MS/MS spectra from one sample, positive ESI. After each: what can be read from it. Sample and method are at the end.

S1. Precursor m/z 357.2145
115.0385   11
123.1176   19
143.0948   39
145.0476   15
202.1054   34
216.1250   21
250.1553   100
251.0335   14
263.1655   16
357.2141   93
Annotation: Not annotated. Retention 3.6 min.

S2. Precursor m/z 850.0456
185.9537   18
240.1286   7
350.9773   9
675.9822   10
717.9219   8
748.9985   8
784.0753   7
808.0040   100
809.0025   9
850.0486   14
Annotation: No annotation. Retention 3.7 min.

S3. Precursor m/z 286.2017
83.0860   2
85.0286   51 (C4H5O2+)
86.0316   2
97.1012   3 (C7H13+ (C8H15NO4 lost))
144.1025   3 (C7H14NO2+ (C8H14O2 lost))
227.1278   16 (C12H19O4+ (C3H9N lost))
228.1323   3
286.2025   100 (precursor)
Annotation: The ion is C15H28NO4+. Likely class: Fatty Acyls. Retention 3.8 min.

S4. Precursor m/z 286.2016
85.0284   44 (C4H5O2+)
97.1006   2 (C7H13+ (C8H15NO4 lost))
125.0971   1
144.1021   2
227.1282   13 (C12H19O4+ (C3H9N lost))
228.1334   2
286.2025   100 (precursor)
Annotation: The ion is C15H28NO4+. Likely class: Fatty Acyls. Retention 3.8 min.

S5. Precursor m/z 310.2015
81.0703   12 (C6H9+)
85.0284   95 (C4H5O2+)
121.1037   14
123.0453   6
123.1170   18 (C9H15+ (C8H13NO4 lost))
144.0995   6
157.0481   11
251.1259   24
308.1861   9
310.2032   100 (precursor)
Annotation: The ion is C17H28NO4+. Likely class: Fatty Acyls. Retention 4.2 min.

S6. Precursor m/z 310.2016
81.0691   5 (C6H9+)
85.0280   63 (C4H5O2+)
93.0688   7
105.0703   4 (C8H9+)
107.0855   5 (C8H11+)
121.1011   7 (C9H13+ (C8H15NO4 lost))
157.0486   8 (C7H9O4+ (C10H19N lost))
251.1288   17 (C14H19O4+ (C3H9N lost))
308.1847   10
310.2011   100 (precursor)
Annotation: Lipid: CAR 10:3 (C17H27NO4, [M+H]+). Retention 4.2 min.

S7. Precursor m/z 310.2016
85.0283   99 (C4H5O2+)
86.0343   5
105.0683   5
107.0884   4
121.1028   5
131.0874   8
144.1017   7 (C7H14NO2+ (C10H14O2 lost))
149.0910   4
251.1288   14 (C14H19O4+ (C3H9N lost))
310.2024   100 (precursor)
Annotation: [M+H]+ of CAR 10:3, C17H27NO4 (rule-based lipid annotation). Retention 4.2 min.

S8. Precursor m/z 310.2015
85.0281   79 (C4H5O2+)
93.0694   4 (C7H9+)
105.0709   6 (C8H9+)
119.0863   4 (C9H11+ (C8H17NO4 lost))
121.0992   6
131.0862   4 (C10H11+ (C7H17NO4 lost))
149.0955   4 (C10H13O+ (C7H15NO3 lost))
157.0508   7
251.1279   11 (C14H19O4+ (C3H9N lost))
310.2019   100 (precursor)
Annotation: The ion is C17H28NO4+. Likely class: Fatty Acyls. Retention 4.2 min.

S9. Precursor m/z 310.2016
81.0723   5
85.0288   54 (C4H5O2+)
103.0398   10 (C4H7O3+)
105.0712   5
107.0852   7 (C8H11+)
121.1009   6 (C9H13+ (C8H15NO4 lost))
149.0948   6
157.0497   12 (C7H9O4+ (C10H19N lost))
251.1301   11
310.2015   100 (precursor)
Annotation: The ion is C17H28NO4+. Likely class: Fatty Acyls. Retention 4.3 min.

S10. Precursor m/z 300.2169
85.0276   43 (C4H5O2+)
97.0624   5
111.1173   8 (C8H15+ (C8H15NO4 lost))
121.1002   7 (C9H13+ (C7H17NO4 lost))
139.1074   7
144.1013   11 (C7H14NO2+ (C9H16O2 lost))
211.1215   4
241.1426   13 (C13H21O4+ (C3H9N lost))
290.1660   4
300.2175   100 (precursor)
Annotation: Fragments are those of a acylcarnitine. Mass fits CAR 9:1, C16H29NO4, as [M+H]+. Retention 4.3 min.

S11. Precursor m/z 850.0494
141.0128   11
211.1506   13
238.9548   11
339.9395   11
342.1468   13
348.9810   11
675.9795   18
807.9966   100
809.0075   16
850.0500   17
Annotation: Not annotated. Retention 4.3 min.

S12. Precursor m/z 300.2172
85.0286   37 (C4H5O2+)
139.1098   12
157.1204   4
171.0653   4 (C8H11O4+ (C8H19N lost))
212.1280   4 (C11H18NO3+ (C5H12O lost))
225.1025   3
241.1438   12 (C13H21O4+ (C3H9N lost))
242.1387   3 (C12H20NO4+ (C4H10 lost))
271.1451   3
300.2172   100 (precursor)
Annotation: Level 3: CAR 9:1 | C16H29NO4 | [M+H]+. Retention 4.3 min.

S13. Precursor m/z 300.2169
85.0290   50 (C4H5O2+)
97.0631   5
197.1052   5
223.0616   7
226.1059   6
237.0261   5
241.1418   16
271.1434   5
283.1491   6
300.2177   100 (precursor)
Annotation: The ion is C16H30NO4+. Likely class: Fatty Acyls. Retention 4.3 min.

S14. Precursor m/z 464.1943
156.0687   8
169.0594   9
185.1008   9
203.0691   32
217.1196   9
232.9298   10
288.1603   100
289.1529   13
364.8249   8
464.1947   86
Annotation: No annotation. Retention 4.4 min.

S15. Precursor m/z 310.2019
79.0559   2
85.0284   42 (C4H5O2+)
93.0707   2 (C7H9+)
111.0432   2
121.1026   4
144.1012   3 (C7H14NO2+ (C10H14O2 lost))
149.0957   4 (C10H13O+ (C7H15NO3 lost))
167.1066   2 (C10H15O2+ (C7H13NO2 lost))
251.1274   8 (C14H19O4+ (C3H9N lost))
310.2029   100 (precursor)
Annotation: Lipid: CAR 10:3 (C17H27NO4, [M+H]+). Retention 4.5 min.

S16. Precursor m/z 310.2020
85.0284   46 (C4H5O2+)
93.0708   2
121.1014   5 (C9H13+ (C8H15NO4 lost))
131.0857   2
144.1030   1
149.0972   3
251.1282   12 (C14H19O4+ (C3H9N lost))
310.2021   100 (precursor)
Annotation: [M+H]+ of CAR 10:3, C17H27NO4 (rule-based lipid annotation). Retention 4.5 min.

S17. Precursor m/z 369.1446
106.0650   47 (C7H8N+)
120.0814   13 (C8H10N+)
130.0653   24 (C9H8N+)
158.0602   16 (C10H8NO+)
176.0702   8 (C10H10NO2+ (C10H11NO3 lost))
200.0706   22 (C12H10NO2+ (C8H11NO3 lost))
208.1129   12 (C15H14N+ (C5H7NO5 lost))
254.1178   11 (C16H16NO2+ (C4H5NO3 lost))
351.1329   14 (C20H19N2O4+ (H2O lost))
369.1452   100 (precursor)
Annotation: Ion C20H21N2O5+, likely [M+H]+ of C20H20N2O5; structure open. Likely class: Carboxylic acids and derivatives. Retention 4.5 min.
Chance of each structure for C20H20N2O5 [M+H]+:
  O=C(O)CC(N=Cc1ccccc1)C(=O)NC(Cc1ccccc1)C(=O)O (in silico): 0.13
  O=C(O)CC1NC(c2ccccc2)N(C(Cc2ccccc2)C(=O)O)C1=O (in silico): 0.05
  not listed: 0.82

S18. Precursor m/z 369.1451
106.0649   33 (C7H8N+)
120.0801   9 (C8H10N+)
130.0653   13 (C9H8N+)
158.0603   10 (C10H8NO+)
176.0717   9
200.0710   13 (C12H10NO2+ (C8H11NO3 lost))
254.1178   11 (C16H16NO2+ (C4H5NO3 lost))
323.1353   7
351.1361   6
369.1458   100 (precursor)
Annotation: Ion C20H21N2O5+, likely [M+H]+ of C20H20N2O5; structure open. Likely class: Carboxylic acids and derivatives. Retention 4.5 min.
Chance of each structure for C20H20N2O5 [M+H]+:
  O=C(O)CC(N=Cc1ccccc1)C(=O)NC(Cc1ccccc1)C(=O)O (in silico): 0.13
  O=C(O)CC1NC(c2ccccc2)N(C(Cc2ccccc2)C(=O)O)C1=O (in silico): 0.05
  not listed: 0.82

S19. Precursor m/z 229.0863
84.9599   9
139.0537   8 (C11H7+ (C3H6O3 lost))
144.0611   12
155.0573   10
159.0822   12
168.0561   30 (C12H8O+•)
183.0809   85 (C13H11O+ (CH2O2 lost))
184.0847   20
213.1500   9
229.0869   100 (precursor)
Annotation: The ion is C14H13O3+. Retention 4.6 min.

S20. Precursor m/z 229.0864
115.0537   9 (C9H7+ (C5H6O3 lost))
128.9503   9
154.0731   9
159.0797   7 (C11H11O+ (C3H2O2 lost))
168.0584   25
183.0804   100 (C13H11O+ (CH2O2 lost))
184.0842   16
187.0750   7 (C12H11O2+ (C2H2O lost))
201.0930   8
229.0870   92 (precursor)
Annotation: The ion is C14H13O3+. Retention 4.6 min.

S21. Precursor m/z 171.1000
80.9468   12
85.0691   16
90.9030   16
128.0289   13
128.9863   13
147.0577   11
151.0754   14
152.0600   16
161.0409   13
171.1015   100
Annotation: No annotation. Retention 4.6 min.

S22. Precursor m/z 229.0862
144.0583   4
159.0786   5
168.0562   18 (C12H8O+•)
183.0812   100 (C13H11O+ (CH2O2 lost))
183.8121   3
184.0832   17
185.0883   4
201.0894   15
212.1615   5
229.0862   97 (precursor)
Annotation: The ion is C14H13O3+. Retention 4.6 min.

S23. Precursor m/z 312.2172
85.0280   42 (C4H5O2+)
109.0956   3
123.1173   4 (C9H15+ (C8H15NO4 lost))
133.1001   3
144.1049   2
223.0444   2
228.0617   2
253.1435   10 (C14H21O4+ (C3H9N lost))
310.1430   3
312.2166   100 (precursor)
Annotation: The ion is C17H30NO4+. Likely class: Fatty Acyls. Retention 4.7 min.

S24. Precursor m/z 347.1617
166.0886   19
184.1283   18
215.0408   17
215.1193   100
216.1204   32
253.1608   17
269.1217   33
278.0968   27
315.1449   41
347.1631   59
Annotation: No confident match or formula. Retention 4.7 min.

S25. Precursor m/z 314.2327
85.0276   51 (C4H5O2+)
97.9904   6
127.0763   9 (C7H11O2+ (C10H21NO2 lost))
153.1250   12
157.0492   8 (C7H9O4+ (C10H23N lost))
171.1447   7
255.1584   19 (C14H23O4+ (C3H9N lost))
270.1323   6
297.1281   6
314.2313   100 (precursor)
Annotation: The ion is C17H32NO4+. Likely class: Fatty Acyls. Retention 5.0 min.

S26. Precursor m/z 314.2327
85.0283   44 (C4H5O2+)
144.0985   4
153.1258   5
157.0472   4
158.0529   5
237.1479   5 (C14H21O3+ (C3H11NO lost))
253.1253   3
255.1580   21
256.1611   4
314.2324   100 (precursor)
Annotation: The ion is C17H32NO4+. Likely class: Fatty Acyls. Retention 5.0 min.

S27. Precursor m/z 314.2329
85.0291   57 (C4H5O2+)
99.0426   2
135.1151   4
137.0585   3
240.1082   3
255.1619   16
279.1269   3
297.1169   2
312.2727   6
314.2333   100 (precursor)
Annotation: The ion is C17H32NO4+. Retention 5.0 min.

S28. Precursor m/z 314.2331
85.0278   28 (C4H5O2+)
144.1010   2
179.0665   3
212.2003   7 (C13H26NO+ (C4H6O3 lost))
237.1116   3
253.1414   3
255.1587   12 (C14H23O4+ (C3H9N lost))
261.0827   2
279.1237   4
314.2334   100 (precursor)
Annotation: Lipid: CAR 10:1 (C17H31NO4, [M+H]+). Retention 5.0 min.

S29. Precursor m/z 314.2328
83.0841   2
85.0283   46 (C4H5O2+)
135.1149   3
153.1308   3
157.0505   3 (C7H9O4+ (C10H23N lost))
212.1973   2
255.1599   22 (C14H23O4+ (C3H9N lost))
256.1633   3
287.1414   2
314.2328   100 (precursor)
Annotation: Lipid: CAR 10:1 (C17H31NO4, [M+H]+). Retention 5.1 min.

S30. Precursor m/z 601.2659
243.1139   8
271.1469   15
285.1246   18 (C16H17N2O3+)
286.1268   6
297.1270   7 (C22H17O+)
299.1393   100 (C17H19N2O3+)
300.1444   25
301.1552   9 (C17H21N2O3+)
303.1383   10 (C21H19O2+)
601.2665   32 (precursor)
Annotation: Ion C33H37N4O7+, likely [M+H]+ of C33H36N4O7; structure open. Likely class: Tetrapyrroles and derivatives. Retention 5.2 min.
Chance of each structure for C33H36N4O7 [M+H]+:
  C=CC1=C(C)C(=Cc2[nH]c(Cc3[nH]c(C=C4NC(=O)C(C)=C4C=C)c(C)c3CCC(=O)O)c(CCC(=O)O)c2C)[NH+]([O-])C1=O: 0.09
  C=CC1=C(C)C(=Cc2[nH]c(Cc3[nH]c(C4OC45NC(=O)C(C)=C5C=C)c(C)c3CCC(=O)O)c(CCC(=O)O)c2C)NC1=O: 0.06
  C=CC1=C(C)C(=O)NC1=Cc1[nH]c(Cc2[nH]c(C3OC34NC(=O)C(C=C)=C4C)c(C)c2CCC(=O)O)c(CCC(=O)O)c1C: 0.04
  C=CC1=C(C)C(=Cc2[nH]c(Cc3[nH]c(C=C4NC(=O)C(C)=C4C4CO4)c(C)c3CCC(=O)O)c(CCC(=O)O)c2C)NC1=O (in silico): 0.04
  not listed: 0.77

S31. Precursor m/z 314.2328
85.0284   38 (C4H5O2+)
86.0322   2
135.1166   2 (C10H15+ (C7H17NO4 lost))
144.1011   2 (C7H14NO2+ (C10H18O2 lost))
255.1590   9 (C14H23O4+ (C3H9N lost))
314.2331   100 (precursor)
Annotation: acylcarnitine; CAR 10:1; C17H31NO4; [M+H]+. Retention 5.2 min.

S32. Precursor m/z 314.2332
85.0288   68 (C4H5O2+)
136.0812   3
159.0683   3
174.0910   4
200.0723   3
243.1115   5
245.1275   5
255.1566   11
297.1264   3
314.2332   100 (precursor)
Annotation: The ion is C17H32NO4+. Likely class: Fatty Acyls. Retention 5.4 min.

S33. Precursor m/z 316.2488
85.0285   50 (C4H5O2+)
86.0313   2
144.1014   3 (C7H14NO2+ (C10H20O2 lost))
155.1424   3 (C10H19O+ (C7H15NO3 lost))
257.1755   11 (C14H25O4+ (C3H9N lost))
258.1775   2
316.2486   100 (precursor)
Annotation: Level 3: CAR 10:0 | C17H33NO4 | [M+H]+. Retention 5.6 min.

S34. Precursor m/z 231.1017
153.0697   6 (C12H9+ (C2H6O3 lost))
154.0772   6
155.0848   4
158.0741   3
169.0658   4
170.0729   16 (C12H10O+•)
185.0965   100 (C13H13O+ (CH2O2 lost))
186.0999   19
231.1014   14 (precursor)
Annotation: Ion C14H15O3+, likely [M+H]+ of C14H14O3; structure open. Likely class: Naphthalenes. Retention 5.7 min.

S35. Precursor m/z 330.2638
85.0288   86 (C4H5O2+)
85.1010   5 (C6H13+)
144.1046   5
169.1656   7
177.0545   5
187.1681   5
251.1177   5
271.1900   22 (C15H27O4+ (C3H9N lost))
272.1866   7 (C14H26NO4+ (C4H10 lost))
330.2634   100 (precursor)
Annotation: The ion is C18H36NO4+. Retention 5.8 min.

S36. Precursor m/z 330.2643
76.0413   2
85.0286   67 (C4H5O2+)
85.1013   3 (C6H13+)
141.1650   2
144.1019   7 (C7H14NO2+ (C11H22O2 lost))
145.1065   4
166.1327   2
247.1101   3
271.1895   22 (C15H27O4+ (C3H9N lost))
330.2635   100 (precursor)
Annotation: Fragments are those of a acylcarnitine. Mass fits CAR 11:0, C18H35NO4, as [M+H]+. Retention 5.9 min.

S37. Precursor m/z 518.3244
76.0377   17
104.1067   45 (C5H14NO+)
184.0728   100 (C5H15NO4P+)
235.1342   20
237.0560   18 (C11H12NO3P+•)
277.1880   18
358.1071   23
397.1869   24
499.2300   22
518.3188   77 (precursor)
Annotation: Lipid: LPC 18:3 (C26H48NO7P, [M+H]+). Retention 5.9 min.

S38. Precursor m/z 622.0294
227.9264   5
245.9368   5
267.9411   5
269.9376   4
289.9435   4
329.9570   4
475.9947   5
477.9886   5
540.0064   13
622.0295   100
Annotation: Unassigned. Retention 5.9 min.

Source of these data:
Organism: Homo sapiens
Acquired on: maXis 4G
Preparation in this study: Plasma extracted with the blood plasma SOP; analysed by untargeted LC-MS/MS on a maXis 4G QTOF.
Clinical group: healthy
Material: blood plasma
Dataset: Nobel twin study blood plasma
